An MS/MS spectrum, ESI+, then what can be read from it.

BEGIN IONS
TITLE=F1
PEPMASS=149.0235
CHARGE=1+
56.9740 25
65.0391 45 C5H5+ (C3O3 lost)
105.0338 40 C7H5O+ (CO2 lost)
121.0286 235 C7H5O2+ (CO lost)
121.0397 47
121.1011 38
122.0194 54
124.0155 140 C6H4O3+•
125.0184 75
126.9715 32
130.0289 95
149.0236 999 C8H5O3+ (precursor)
END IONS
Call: Ion formula C8H5O3+; adduct and structure open. Elutes at 5.0 min.

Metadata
Instrument: Q Exactive
Method: C18 RP, positive, Q Exactive
Run type: blank
Dataset: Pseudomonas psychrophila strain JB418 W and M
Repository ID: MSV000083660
